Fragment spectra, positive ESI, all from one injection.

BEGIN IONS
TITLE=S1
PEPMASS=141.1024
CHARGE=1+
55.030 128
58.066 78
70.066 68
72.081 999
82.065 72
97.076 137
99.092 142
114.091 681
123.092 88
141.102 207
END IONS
Composition C7H13N2O+; not identified further. tR 0.6 min.
Fragment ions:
  141.102: C7H13N2O+ precursor
  123.092: C7H11N2+
  114.091: C6H12NO+
  99.092: C5H11N2+
  97.076: C5H9N2+
  82.065: C5H8N+
  72.081: C4H10N+
  70.066: C4H8N+
  58.066: C3H8N+
  55.030: C2H3N2+

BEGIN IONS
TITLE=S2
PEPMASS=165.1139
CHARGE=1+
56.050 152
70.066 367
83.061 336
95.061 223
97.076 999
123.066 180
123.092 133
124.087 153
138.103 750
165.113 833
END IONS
Composition C8H13N4+; not identified further. tR 0.6 min.
Fragment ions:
  165.113: C8H13N4+ precursor
  138.103: C7H12N3+
  124.087: C6H10N3+
  123.092: C7H11N2+
  123.066: C5H7N4+
  97.076: C5H9N2+
  95.061: C5H7N2+
  83.061: C4H7N2+
  70.066: C4H8N+
  56.050: C3H6N+

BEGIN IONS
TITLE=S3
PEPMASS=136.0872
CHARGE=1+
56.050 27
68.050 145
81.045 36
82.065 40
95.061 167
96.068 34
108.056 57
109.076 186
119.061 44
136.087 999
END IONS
Composition C7H10N3+; not identified further. tR 0.6 min.
Fragment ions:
  136.087: C7H10N3+ precursor
  119.061: C7H7N2+
  109.076: C6H9N2+
  108.056: C5H6N3+
  95.061: C5H7N2+
  82.065: C5H8N+
  81.045: C4H5N2+
  68.050: C4H6N+
  56.050: C3H6N+

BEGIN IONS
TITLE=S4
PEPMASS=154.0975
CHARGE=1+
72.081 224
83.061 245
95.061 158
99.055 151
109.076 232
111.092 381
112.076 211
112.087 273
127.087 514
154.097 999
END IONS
Composition C7H12N3O+; not identified further. tR 0.6 min.
Fragment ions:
  154.097: C7H12N3O+ precursor
  127.087: C6H11N2O+
  112.087: C5H10N3+
  112.076: C6H10NO+
  111.092: C6H11N2+
  109.076: C6H9N2+
  99.055: C4H7N2O+
  95.061: C5H7N2+
  83.061: C4H7N2+
  72.081: C4H10N+

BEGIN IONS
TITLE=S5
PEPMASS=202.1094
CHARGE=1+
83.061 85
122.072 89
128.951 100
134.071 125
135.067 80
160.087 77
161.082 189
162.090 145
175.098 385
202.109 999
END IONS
Tentative composition C10H12N5+. This ion alone may not settle the call. tR 0.6 min.
Fragment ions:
  202.109: C10H12N5+ precursor
  175.098: C9H11N4+
  162.090: C8H10N4+•
  161.082: C8H9N4+
  160.087: C9H10N3+
  135.067: C6H7N4+
  134.071: C7H8N3+
  122.072: C6H8N3+
  83.061: C4H7N2+

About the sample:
Source: Gordonibacter urolithinfaciens
Instrument: Q Exactive
Medium: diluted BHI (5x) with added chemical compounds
Time: 48 h
Extract: methanol-water (1:1)
Method: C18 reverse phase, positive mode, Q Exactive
Setting: anaerobic culture
Study: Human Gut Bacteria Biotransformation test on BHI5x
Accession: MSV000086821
